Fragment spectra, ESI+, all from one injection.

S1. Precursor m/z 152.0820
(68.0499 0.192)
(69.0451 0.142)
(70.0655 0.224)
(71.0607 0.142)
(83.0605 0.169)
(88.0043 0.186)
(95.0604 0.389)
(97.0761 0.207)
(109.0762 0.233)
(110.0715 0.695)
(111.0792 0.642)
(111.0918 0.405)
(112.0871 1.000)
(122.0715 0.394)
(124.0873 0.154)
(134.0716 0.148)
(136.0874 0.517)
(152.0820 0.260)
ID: The ion is C7H10N3O+. RT 474 s.
Peak formulas, by exact mass: 152.0820 precursor; 134.0716 C7H8N3+; 124.0873 C6H10N3+; 122.0715 C6H8N3+; 110.0715 C5H8N3+; 109.0762 C6H9N2+; 97.0761 C5H9N2+; 95.0604 C5H7N2+; 83.0605 C4H7N2+; 71.0607 C3H7N2+; 70.0655 C4H8N+; 69.0451 C3H5N2+; 68.0499 C4H6N+

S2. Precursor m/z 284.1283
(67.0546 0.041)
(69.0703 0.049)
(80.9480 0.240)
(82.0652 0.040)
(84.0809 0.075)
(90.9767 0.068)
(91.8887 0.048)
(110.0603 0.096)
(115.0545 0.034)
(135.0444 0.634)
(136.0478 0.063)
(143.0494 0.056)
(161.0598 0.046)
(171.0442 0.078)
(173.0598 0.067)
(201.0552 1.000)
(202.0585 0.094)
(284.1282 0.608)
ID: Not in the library, but it fragments like Piperine (O=C(C=CC=Cc1ccc2c(c1)OCO2)N1CCCCC1) offset by -2.0157 = -H2. Formula C17H17NO3, [M+H]+. The scaffold is a hypothesis. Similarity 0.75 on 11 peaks. RT 292 s.
Peak formulas, by exact mass: 284.1282 precursor; 201.0552 C12H9O3+; 173.0598 C11H9O2+; 171.0442 C11H7O2+; 143.0494 C10H7O+; 135.0444 C8H7O2+; 115.0545 C9H7+; 110.0603 C6H8NO+; 84.0809 C5H10N+; 82.0652 C5H8N+; 69.0703 C5H9+; 67.0546 C5H7+

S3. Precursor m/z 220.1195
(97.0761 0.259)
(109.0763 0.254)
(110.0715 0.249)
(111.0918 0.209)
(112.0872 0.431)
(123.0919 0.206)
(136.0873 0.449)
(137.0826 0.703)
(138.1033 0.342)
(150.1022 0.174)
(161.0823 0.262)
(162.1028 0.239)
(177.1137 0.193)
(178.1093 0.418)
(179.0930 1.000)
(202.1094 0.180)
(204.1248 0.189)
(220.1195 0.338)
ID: Tentative composition C10H14N5O+. RT 459 s.
Peak formulas, by exact mass: 220.1195 precursor; 202.1094 C10H12N5+; 179.0930 C8H11N4O+; 178.1093 C8H12N5+; 162.1028 C9H12N3+; 161.0823 C8H9N4+; 150.1022 C8H12N3+; 138.1033 C7H12N3+; 137.0826 C6H9N4+; 136.0873 C7H10N3+; 123.0919 C7H11N2+; 112.0872 C5H10N3+; 111.0918 C6H11N2+; 110.0715 C5H8N3+; 109.0763 C6H9N2+; 97.0761 C5H9N2+

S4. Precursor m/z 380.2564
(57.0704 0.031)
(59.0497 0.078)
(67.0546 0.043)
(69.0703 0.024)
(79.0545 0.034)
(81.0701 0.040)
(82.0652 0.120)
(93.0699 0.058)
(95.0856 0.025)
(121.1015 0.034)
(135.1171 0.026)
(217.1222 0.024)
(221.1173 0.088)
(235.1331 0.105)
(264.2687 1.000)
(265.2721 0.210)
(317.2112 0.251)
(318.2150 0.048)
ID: Tentative: SPBP 18:1;O2 (C18H38NO5P, [M+H]+). The places of the oxygens and of any double bond are not determined. (sphingoid base phosphate). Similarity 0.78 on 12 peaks. RT 283 s.
Peak formulas, by exact mass: 135.1171 C10H15+; 121.1015 C9H13+; 95.0856 C7H11+; 93.0699 C7H9+; 82.0652 C5H8N+; 81.0701 C6H9+; 79.0545 C6H7+; 69.0703 C5H9+; 67.0546 C5H7+; 57.0704 C4H9+

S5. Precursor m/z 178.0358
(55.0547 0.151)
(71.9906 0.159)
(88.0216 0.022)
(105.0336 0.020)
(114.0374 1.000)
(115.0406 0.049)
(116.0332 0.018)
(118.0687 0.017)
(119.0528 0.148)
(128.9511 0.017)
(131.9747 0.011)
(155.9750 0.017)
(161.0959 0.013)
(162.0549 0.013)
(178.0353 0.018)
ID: [M+H]+, C6H11NOS2, C(CCCS(C)=O)N=C=S, sulforaphane [level 2]. Compound class: Sulfoxides. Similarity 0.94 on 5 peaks. RT 159 s.
Peak formulas, by exact mass: 178.0353 precursor; 119.0528 C5H11OS+; 118.0687 C5H12NS+; 114.0374 C5H8NS+; 71.9906 C2H2NS+; 55.0547 C4H7+

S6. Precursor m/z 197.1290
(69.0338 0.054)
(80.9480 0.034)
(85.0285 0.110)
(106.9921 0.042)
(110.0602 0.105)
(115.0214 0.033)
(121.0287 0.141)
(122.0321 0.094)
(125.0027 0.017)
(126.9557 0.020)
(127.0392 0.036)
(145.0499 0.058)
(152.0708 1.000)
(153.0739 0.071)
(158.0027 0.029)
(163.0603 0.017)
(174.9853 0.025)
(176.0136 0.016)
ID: The ion is C10H17N2O2+. RT 44 s.
Peak formulas, by exact mass: 152.0708 C8H10NO2+; 110.0602 C6H8NO+; 85.0285 C4H5O2+; 69.0338 C4H5O+
Candidates for C10H13NO2 [M+NH4]+, with the chance of each: phenacetin, CCOc1ccc(NC(C)=O)cc1: 0.21; none of these: 0.79

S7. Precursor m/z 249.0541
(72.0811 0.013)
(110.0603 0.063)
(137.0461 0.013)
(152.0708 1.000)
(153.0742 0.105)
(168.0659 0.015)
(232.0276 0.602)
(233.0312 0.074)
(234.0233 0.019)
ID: Paracetamol sulfate, CC(=O)Nc1ccc(OS(=O)(=O)O)cc1 or a close isomer (C8H9NO5S, [M+NH4]+). Class: Organic sulfuric acids and derivatives. RT 34 s.
Peak formulas, by exact mass: 232.0276 C8H10NO5S+; 152.0708 C8H10NO2+; 110.0603 C6H8NO+
Candidates for C8H9NO5S [M+NH4]+, with the chance of each: Paracetamol sulfate, CC(=O)Nc1ccc(OS(=O)(=O)O)cc1: 0.48; none of these: 0.52

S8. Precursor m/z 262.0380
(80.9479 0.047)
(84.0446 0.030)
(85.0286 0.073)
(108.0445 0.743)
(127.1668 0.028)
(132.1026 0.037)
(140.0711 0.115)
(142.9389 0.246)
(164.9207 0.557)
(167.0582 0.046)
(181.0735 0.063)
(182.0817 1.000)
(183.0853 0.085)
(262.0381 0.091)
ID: Likely formula C9H11NO6S ([M+H]+, ion C9H12NO6S+). Class: Organic sulfuric acids and derivatives. RT 42 s.
Peak formulas, by exact mass: 262.0381 precursor; 182.0817 C9H12NO3+; 140.0711 C7H10NO2+; 108.0445 C6H6NO+; 85.0286 C4H5O2+
Candidates for C9H11NO6S [M+H]+, with the chance of each: (4-acetamido-2-methoxyphenyl) hydrogen sulfate, COc1cc(NC(C)=O)ccc1OS(=O)(=O)O: 0.28; COc1ccc(NC(C)=O)cc1OS(=O)(=O)O (in silico): 0.15; none of these: 0.57

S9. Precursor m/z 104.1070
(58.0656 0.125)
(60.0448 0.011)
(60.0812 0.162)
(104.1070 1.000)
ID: The ion is C5H14NO+. Class: Organonitrogen compounds. RT 16 s.
Peak formulas, by exact mass: 104.1070 precursor; 60.0812 C3H10N+; 60.0448 C2H6NO+; 58.0656 C3H8N+

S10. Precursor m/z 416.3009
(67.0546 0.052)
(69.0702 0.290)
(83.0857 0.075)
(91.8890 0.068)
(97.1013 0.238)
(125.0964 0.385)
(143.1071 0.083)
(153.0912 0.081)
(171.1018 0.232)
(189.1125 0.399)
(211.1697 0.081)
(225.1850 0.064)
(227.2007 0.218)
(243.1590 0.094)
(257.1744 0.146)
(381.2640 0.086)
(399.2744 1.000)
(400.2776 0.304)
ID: The ion is C22H42NO6+. RT 369 s.
Peak formulas, by exact mass: 399.2744 C22H39O6+; 381.2640 C22H37O5+; 257.1744 C14H25O4+; 243.1590 C13H23O4+; 227.2007 C14H27O2+; 225.1850 C14H25O2+; 211.1697 C13H23O2+; 189.1125 C9H17O4+; 171.1018 C9H15O3+; 153.0912 C9H13O2+; 143.1071 C8H15O2+; 125.0964 C8H13O+; 97.1013 C7H13+; 83.0857 C6H11+; 69.0702 C5H9+; 67.0546 C5H7+

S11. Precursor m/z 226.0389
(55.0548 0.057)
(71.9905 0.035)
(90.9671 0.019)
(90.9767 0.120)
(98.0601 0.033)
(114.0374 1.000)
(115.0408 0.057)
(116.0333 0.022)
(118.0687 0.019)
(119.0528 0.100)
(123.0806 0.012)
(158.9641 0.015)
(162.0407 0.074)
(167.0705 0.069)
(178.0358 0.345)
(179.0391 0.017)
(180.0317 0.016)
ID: Likely formula C7H15NOS3 ([M+H]+, ion C7H16NOS3+). Class: Carboxylic acids and derivatives. RT 159 s.
Peak formulas, by exact mass: 178.0358 C6H12NOS2+; 162.0407 C6H12NS2+; 119.0528 C5H11OS+; 114.0374 C5H8NS+; 55.0548 C4H7+
Candidates for C7H15NOS3 [M+H]+, with the chance of each: methyl N-(4-methylsulfinylbutyl)carbamodithioate, CSC(=S)NCCCCS(C)=O: 0.28; none of these: 0.72

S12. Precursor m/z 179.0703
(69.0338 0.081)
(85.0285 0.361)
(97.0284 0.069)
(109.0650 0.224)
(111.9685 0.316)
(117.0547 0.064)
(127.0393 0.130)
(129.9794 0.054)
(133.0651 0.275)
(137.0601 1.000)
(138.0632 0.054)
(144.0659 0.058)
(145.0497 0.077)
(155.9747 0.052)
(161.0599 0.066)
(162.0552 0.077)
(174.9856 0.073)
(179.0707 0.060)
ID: Likely formula C10H10O3 ([M+H]+, ion C10H11O3+). RT 48 s.
Peak formulas, by exact mass: 179.0707 precursor; 161.0599 C10H9O2+; 137.0601 C8H9O2+; 133.0651 C9H9O+; 127.0393 C6H7O3+; 109.0650 C7H9O+; 97.0284 C5H5O2+; 85.0285 C4H5O2+; 69.0338 C4H5O+

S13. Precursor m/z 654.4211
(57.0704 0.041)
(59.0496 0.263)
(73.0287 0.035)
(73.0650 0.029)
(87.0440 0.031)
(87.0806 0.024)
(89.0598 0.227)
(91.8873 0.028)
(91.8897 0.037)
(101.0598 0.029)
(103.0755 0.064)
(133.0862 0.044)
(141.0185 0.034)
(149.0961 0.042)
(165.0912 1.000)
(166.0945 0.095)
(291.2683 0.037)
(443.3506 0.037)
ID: Likely formula C35H56O10 ([M+NH4]+, ion C35H60NO10+). Class: Prenol lipids. RT 350 s.
Peak formulas, by exact mass: 165.0912 C10H13O2+; 149.0961 C10H13O+; 103.0755 C5H11O2+; 59.0496 C3H7O+; 57.0704 C4H9+

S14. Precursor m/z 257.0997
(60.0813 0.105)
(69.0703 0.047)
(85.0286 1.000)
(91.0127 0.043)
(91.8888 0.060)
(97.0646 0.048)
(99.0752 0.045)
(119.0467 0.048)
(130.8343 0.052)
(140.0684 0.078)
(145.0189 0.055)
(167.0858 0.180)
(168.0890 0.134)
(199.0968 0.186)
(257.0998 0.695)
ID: Likely formula C10H18O6 ([M+Na]+, ion C10H18NaO6+). Another ion of the same compound would help confirm this. RT 128 s.
Peak formulas, by exact mass: 257.0998 precursor; 199.0968 C10H15O4+; 119.0467 C6H8NaO+; 97.0646 C6H9O+; 85.0286 C4H5O2+; 69.0703 C5H9+

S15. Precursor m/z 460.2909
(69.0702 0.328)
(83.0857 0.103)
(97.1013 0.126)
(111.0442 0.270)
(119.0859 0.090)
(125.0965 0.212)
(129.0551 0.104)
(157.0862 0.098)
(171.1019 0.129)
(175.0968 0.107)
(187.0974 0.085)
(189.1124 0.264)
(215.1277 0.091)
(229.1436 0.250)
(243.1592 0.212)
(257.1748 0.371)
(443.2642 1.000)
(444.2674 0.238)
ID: Likely formula C23H38O8 ([M+NH4]+, ion C23H42NO8+). RT 338 s.
Peak formulas, by exact mass: 443.2642 C23H39O8+; 257.1748 C14H25O4+; 243.1592 C13H23O4+; 229.1436 C12H21O4+; 215.1277 C11H19O4+; 189.1124 C9H17O4+; 187.0974 C9H15O4+; 175.0968 C8H15O4+; 171.1019 C9H15O3+; 157.0862 C8H13O3+; 129.0551 C6H9O3+; 125.0965 C8H13O+; 119.0859 C9H11+; 111.0442 C6H7O2+; 97.1013 C7H13+; 83.0857 C6H11+; 69.0702 C5H9+

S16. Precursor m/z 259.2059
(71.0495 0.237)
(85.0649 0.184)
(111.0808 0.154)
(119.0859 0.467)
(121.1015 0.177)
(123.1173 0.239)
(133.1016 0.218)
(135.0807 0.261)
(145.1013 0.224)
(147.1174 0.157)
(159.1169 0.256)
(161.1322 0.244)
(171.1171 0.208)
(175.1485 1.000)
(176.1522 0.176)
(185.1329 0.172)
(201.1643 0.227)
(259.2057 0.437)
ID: The ion is C18H27O+. Class: Prenol lipids. RT 384 s.
Peak formulas, by exact mass: 259.2057 precursor; 201.1643 C15H21+; 185.1329 C14H17+; 175.1485 C13H19+; 171.1171 C13H15+; 161.1322 C12H17+; 159.1169 C12H15+; 147.1174 C11H15+; 145.1013 C11H13+; 135.0807 C9H11O+; 133.1016 C10H13+; 123.1173 C9H15+; 121.1015 C9H13+; 119.0859 C9H11+; 111.0808 C7H11O+; 85.0649 C5H9O+; 71.0495 C4H7O+

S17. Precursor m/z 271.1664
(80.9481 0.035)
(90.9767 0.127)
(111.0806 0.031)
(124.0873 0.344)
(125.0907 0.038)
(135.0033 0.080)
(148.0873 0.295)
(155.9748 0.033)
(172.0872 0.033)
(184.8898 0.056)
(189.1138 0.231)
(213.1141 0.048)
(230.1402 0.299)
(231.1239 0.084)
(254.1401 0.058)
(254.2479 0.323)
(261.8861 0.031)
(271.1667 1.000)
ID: The ion is C14H19N6+. Another ion of the same compound would help confirm this. RT 499 s.
Peak formulas, by exact mass: 271.1667 precursor; 254.1401 C14H16N5+; 230.1402 C12H16N5+; 213.1141 C12H13N4+; 189.1138 C10H13N4+; 172.0872 C10H10N3+; 148.0873 C8H10N3+; 124.0873 C6H10N3+

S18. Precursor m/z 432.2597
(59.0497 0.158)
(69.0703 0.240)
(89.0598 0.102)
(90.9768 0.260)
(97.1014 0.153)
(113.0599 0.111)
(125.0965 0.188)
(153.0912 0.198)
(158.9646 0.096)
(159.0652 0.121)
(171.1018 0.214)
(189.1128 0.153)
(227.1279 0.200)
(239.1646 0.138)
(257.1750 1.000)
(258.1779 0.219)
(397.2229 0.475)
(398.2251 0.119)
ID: Likely formula C21H34O8 ([M+NH4]+, ion C21H38NO8+). RT 269 s.
Peak formulas, by exact mass: 397.2229 C21H33O7+; 257.1750 C14H25O4+; 239.1646 C14H23O3+; 227.1279 C12H19O4+; 189.1128 C9H17O4+; 171.1018 C9H15O3+; 159.0652 C7H11O4+; 153.0912 C9H13O2+; 125.0965 C8H13O+; 113.0599 C6H9O2+; 97.1014 C7H13+; 89.0598 C4H9O2+; 69.0703 C5H9+; 59.0497 C3H7O+

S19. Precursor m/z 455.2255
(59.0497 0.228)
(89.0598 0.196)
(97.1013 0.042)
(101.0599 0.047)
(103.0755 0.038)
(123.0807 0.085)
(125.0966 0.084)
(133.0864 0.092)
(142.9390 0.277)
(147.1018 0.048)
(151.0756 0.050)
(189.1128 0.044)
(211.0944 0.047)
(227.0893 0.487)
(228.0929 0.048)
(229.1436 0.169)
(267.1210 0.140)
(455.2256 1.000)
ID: Likely formula C21H36O9 ([M+Na]+, ion C21H36NaO9+). RT 235 s.
Peak formulas, by exact mass: 455.2256 precursor; 267.1210 C12H20NaO5+; 229.1436 C12H21O4+; 227.0893 C9H16NaO5+; 211.0944 C9H16NaO4+; 189.1128 C9H17O4+; 151.0756 C9H11O2+; 147.1018 C7H15O3+; 133.0864 C6H13O3+; 125.0966 C8H13O+; 123.0807 C8H11O+; 103.0755 C5H11O2+; 101.0599 C5H9O2+; 97.1013 C7H13+; 89.0598 C4H9O2+; 59.0497 C3H7O+

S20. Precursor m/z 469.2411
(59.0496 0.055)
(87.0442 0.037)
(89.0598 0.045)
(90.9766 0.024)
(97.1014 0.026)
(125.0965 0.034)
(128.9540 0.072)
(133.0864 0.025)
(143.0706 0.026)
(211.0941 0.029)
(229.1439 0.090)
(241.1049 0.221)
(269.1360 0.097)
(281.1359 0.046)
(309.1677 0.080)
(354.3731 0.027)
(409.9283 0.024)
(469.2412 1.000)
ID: Likely formula C22H38O9 ([M+Na]+, ion C22H38NaO9+). RT 262 s.
Peak formulas, by exact mass: 469.2412 precursor; 309.1677 C15H26NaO5+; 281.1359 C13H22NaO5+; 269.1360 C12H22NaO5+; 241.1049 C10H18NaO5+; 229.1439 C12H21O4+; 211.0941 C9H16NaO4+; 143.0706 C7H11O3+; 133.0864 C6H13O3+; 125.0965 C8H13O+; 97.1014 C7H13+; 89.0598 C4H9O2+; 87.0442 C4H7O2+; 59.0496 C3H7O+

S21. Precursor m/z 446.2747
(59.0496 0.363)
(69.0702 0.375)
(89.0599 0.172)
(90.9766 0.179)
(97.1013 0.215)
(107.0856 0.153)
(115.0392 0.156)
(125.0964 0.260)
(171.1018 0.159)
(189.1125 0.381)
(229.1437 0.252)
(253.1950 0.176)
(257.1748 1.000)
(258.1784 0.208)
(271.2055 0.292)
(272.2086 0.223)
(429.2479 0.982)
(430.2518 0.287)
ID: Likely formula C22H36O8 ([M+NH4]+, ion C22H40NO8+). RT 331 s.
Peak formulas, by exact mass: 429.2479 C22H37O8+; 271.2055 C19H27O+; 257.1748 C14H25O4+; 253.1950 C19H25+; 229.1437 C12H21O4+; 189.1125 C9H17O4+; 171.1018 C9H15O3+; 125.0964 C8H13O+; 115.0392 C5H7O3+; 107.0856 C8H11+; 97.1013 C7H13+; 89.0599 C4H9O2+; 69.0702 C5H9+; 59.0496 C3H7O+

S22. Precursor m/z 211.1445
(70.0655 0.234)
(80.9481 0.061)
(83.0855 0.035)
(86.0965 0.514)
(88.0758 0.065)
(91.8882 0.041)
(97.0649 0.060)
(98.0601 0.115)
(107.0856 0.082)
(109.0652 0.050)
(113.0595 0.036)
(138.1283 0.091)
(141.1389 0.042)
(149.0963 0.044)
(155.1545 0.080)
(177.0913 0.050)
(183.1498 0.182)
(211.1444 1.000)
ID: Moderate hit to Cyclo(proline-leucine), CC(C)CC1NC(=O)C2CCCN2C1=O; C11H18N2O2 as [M+H]+. The formula is firmer than the structure. Belongs to Organic acids and derivatives > Carboxylic acids and derivatives. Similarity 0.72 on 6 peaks. RT 146 s.
Peak formulas, by exact mass: 211.1444 precursor; 183.1498 C10H19N2O+; 155.1545 C9H19N2+; 138.1283 C9H16N+; 98.0601 C5H8NO+; 86.0965 C5H12N+; 70.0655 C4H8N+

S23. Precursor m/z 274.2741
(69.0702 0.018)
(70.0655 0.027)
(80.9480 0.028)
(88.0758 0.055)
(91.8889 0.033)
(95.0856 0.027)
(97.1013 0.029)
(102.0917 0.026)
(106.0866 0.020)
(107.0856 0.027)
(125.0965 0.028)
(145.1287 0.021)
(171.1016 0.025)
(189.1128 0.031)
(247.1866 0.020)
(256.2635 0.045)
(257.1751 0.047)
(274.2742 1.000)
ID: The ion is C16H36NO2+. RT 272 s.
Peak formulas, by exact mass: 274.2742 precursor; 256.2635 C16H34NO+; 125.0965 C8H13O+; 107.0856 C8H11+; 106.0866 C4H12NO2+; 102.0917 C5H12NO+; 97.1013 C7H13+; 95.0856 C7H11+; 88.0758 C4H10NO+; 70.0655 C4H8N+; 69.0702 C5H9+
Candidates, with the chance of each: Palmitic acid, CCCCCCCCCCCCCCCC(=O)O as [M+NH4]+: 0.30; Lauryldiethanolamine, CCCCCCCCCCCCN(CCO)CCO as [M+H]+: 0.05; Methyl pentadecanoate, CCCCCCCCCCCCCCC(=O)OC as [M+NH4]+: 0.04; none of these: 0.61

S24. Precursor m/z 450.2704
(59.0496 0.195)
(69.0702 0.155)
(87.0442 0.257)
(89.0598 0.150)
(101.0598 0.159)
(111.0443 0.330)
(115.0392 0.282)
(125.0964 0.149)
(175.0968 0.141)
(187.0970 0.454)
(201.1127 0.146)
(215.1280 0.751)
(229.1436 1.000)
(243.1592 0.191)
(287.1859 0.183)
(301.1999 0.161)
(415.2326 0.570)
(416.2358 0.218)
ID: Likely formula C21H36O9 ([M+NH4]+, ion C21H40NO9+). RT 253 s.
Peak formulas, by exact mass: 415.2326 C21H35O8+; 287.1859 C15H27O5+; 243.1592 C13H23O4+; 229.1436 C12H21O4+; 215.1280 C11H19O4+; 201.1127 C10H17O4+; 187.0970 C9H15O4+; 175.0968 C8H15O4+; 125.0964 C8H13O+; 115.0392 C5H7O3+; 111.0443 C6H7O2+; 101.0598 C5H9O2+; 89.0598 C4H9O2+; 87.0442 C4H7O2+; 69.0702 C5H9+; 59.0496 C3H7O+

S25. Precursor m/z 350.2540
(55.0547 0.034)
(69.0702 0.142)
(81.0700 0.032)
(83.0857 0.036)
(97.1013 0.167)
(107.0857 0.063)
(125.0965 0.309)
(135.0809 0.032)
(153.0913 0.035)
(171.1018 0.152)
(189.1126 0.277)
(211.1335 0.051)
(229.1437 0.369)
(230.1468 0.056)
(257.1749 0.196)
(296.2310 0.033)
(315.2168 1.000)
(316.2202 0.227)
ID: Likely formula C17H32O6 ([M+NH4]+, ion C17H36NO6+). Class: Fatty Acyls. RT 246 s.
Peak formulas, by exact mass: 315.2168 C17H31O5+; 257.1749 C14H25O4+; 189.1126 C9H17O4+; 171.1018 C9H15O3+; 125.0965 C8H13O+; 107.0857 C8H11+; 97.1013 C7H13+; 69.0702 C5H9+

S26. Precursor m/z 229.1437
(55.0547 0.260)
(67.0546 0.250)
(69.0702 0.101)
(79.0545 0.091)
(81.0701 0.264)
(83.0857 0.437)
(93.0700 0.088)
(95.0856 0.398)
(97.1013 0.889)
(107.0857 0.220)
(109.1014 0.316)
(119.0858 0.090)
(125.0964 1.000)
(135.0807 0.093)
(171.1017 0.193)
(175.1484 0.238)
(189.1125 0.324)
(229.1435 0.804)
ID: Level 3: related to MG 9:1;O2, with -H2O2 (-34.0055 Da). Likely C12H20O4, observed as [M+H]+. The scaffold is a hypothesis. RT 238 s.
Peak formulas, by exact mass: 229.1435 precursor; 189.1125 C9H17O4+; 171.1017 C9H15O3+; 135.0807 C9H11O+; 125.0964 C8H13O+; 119.0858 C9H11+; 109.1014 C8H13+; 107.0857 C8H11+; 97.1013 C7H13+; 95.0856 C7H11+; 93.0700 C7H9+; 83.0857 C6H11+; 81.0701 C6H9+; 79.0545 C6H7+; 69.0702 C5H9+; 67.0546 C5H7+; 55.0547 C4H7+

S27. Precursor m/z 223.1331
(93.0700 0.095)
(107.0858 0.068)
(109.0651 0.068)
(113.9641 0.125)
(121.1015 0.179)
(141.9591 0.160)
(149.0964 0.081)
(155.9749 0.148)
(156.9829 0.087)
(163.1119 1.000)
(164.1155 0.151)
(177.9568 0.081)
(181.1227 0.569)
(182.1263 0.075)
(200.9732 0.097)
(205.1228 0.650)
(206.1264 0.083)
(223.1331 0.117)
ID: Likely formula C13H18O3 ([M+H]+, ion C13H19O3+). RT 182 s.
Peak formulas, by exact mass: 223.1331 precursor; 205.1228 C13H17O2+; 181.1227 C11H17O2+; 163.1119 C11H15O+; 149.0964 C10H13O+; 121.1015 C9H13+; 109.0651 C7H9O+; 107.0858 C8H11+; 93.0700 C7H9+

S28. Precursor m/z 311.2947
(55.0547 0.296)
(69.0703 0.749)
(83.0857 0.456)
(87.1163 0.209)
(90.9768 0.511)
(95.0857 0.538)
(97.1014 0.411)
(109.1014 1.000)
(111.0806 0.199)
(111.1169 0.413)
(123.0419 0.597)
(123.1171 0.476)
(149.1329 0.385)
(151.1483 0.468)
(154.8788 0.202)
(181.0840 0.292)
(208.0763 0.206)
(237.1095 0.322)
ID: The ion is C20H39O2+. RT 383 s.
Peak formulas, by exact mass: 151.1483 C11H19+; 149.1329 C11H17+; 123.1171 C9H15+; 111.1169 C8H15+; 111.0806 C7H11O+; 109.1014 C8H13+; 97.1014 C7H13+; 95.0857 C7H11+; 87.1163 C6H15+; 83.0857 C6H11+; 69.0703 C5H9+; 55.0547 C4H7+

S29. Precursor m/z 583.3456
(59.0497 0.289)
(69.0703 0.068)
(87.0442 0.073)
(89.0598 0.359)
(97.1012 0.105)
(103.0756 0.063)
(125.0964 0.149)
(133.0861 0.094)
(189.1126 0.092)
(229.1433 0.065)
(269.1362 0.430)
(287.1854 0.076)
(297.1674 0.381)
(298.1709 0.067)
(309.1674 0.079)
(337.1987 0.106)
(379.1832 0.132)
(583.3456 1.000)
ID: Likely formula C29H52O10 ([M+Na]+, ion C29H52NaO10+). RT 317 s.
Peak formulas, by exact mass: 583.3456 precursor; 337.1987 C17H30NaO5+; 309.1674 C15H26NaO5+; 297.1674 C14H26NaO5+; 287.1854 C15H27O5+; 269.1362 C12H22NaO5+; 229.1433 C12H21O4+; 189.1126 C9H17O4+; 133.0861 C6H13O3+; 125.0964 C8H13O+; 103.0756 C5H11O2+; 97.1012 C7H13+; 89.0598 C4H9O2+; 87.0442 C4H7O2+; 69.0703 C5H9+; 59.0497 C3H7O+

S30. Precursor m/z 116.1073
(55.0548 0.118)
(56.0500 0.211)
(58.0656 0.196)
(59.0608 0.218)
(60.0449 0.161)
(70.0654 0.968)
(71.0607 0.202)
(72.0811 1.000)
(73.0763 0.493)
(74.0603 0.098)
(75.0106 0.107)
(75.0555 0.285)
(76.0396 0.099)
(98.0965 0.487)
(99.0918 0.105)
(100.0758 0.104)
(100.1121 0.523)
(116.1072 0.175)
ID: The ion is C6H14NO+. RT 453 s.
Peak formulas, by exact mass: 116.1072 precursor; 100.0758 C5H10NO+; 98.0965 C6H12N+; 74.0603 C3H8NO+; 72.0811 C4H10N+; 70.0654 C4H8N+; 60.0449 C2H6NO+; 58.0656 C3H8N+; 56.0500 C3H6N+; 55.0548 C4H7+

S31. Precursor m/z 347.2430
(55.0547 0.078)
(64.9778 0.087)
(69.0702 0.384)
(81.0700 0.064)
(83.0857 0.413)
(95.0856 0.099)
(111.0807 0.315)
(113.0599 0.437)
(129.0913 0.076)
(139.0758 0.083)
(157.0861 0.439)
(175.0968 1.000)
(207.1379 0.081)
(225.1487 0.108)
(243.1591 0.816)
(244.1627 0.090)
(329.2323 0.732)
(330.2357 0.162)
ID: Likely formula C18H34O6 ([M+H]+, ion C18H35O6+). Class: Fatty Acyls. RT 259 s.
Peak formulas, by exact mass: 329.2323 C18H33O5+; 243.1591 C13H23O4+; 175.0968 C8H15O4+; 157.0861 C8H13O3+; 139.0758 C8H11O2+; 129.0913 C7H13O2+; 113.0599 C6H9O2+; 111.0807 C7H11O+; 95.0856 C7H11+; 83.0857 C6H11+; 81.0700 C6H9+; 69.0702 C5H9+; 55.0547 C4H7+
Candidates for C18H34O6 [M+H]+, with the chance of each: bis(5-hydroxypentyl) octanedioate, O=C(CCCCCCC(=O)OCCCCCO)OCCCCCO: 0.10; bis(3-hydroxy-2,2-dimethylpropyl) octanedioate, CC(C)(CO)COC(=O)CCCCCCC(=O)OCC(C)(C)CO: 0.09; none of these: 0.81

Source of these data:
Organism or sample type: Homo sapiens
MS platform: Q Exactive
Study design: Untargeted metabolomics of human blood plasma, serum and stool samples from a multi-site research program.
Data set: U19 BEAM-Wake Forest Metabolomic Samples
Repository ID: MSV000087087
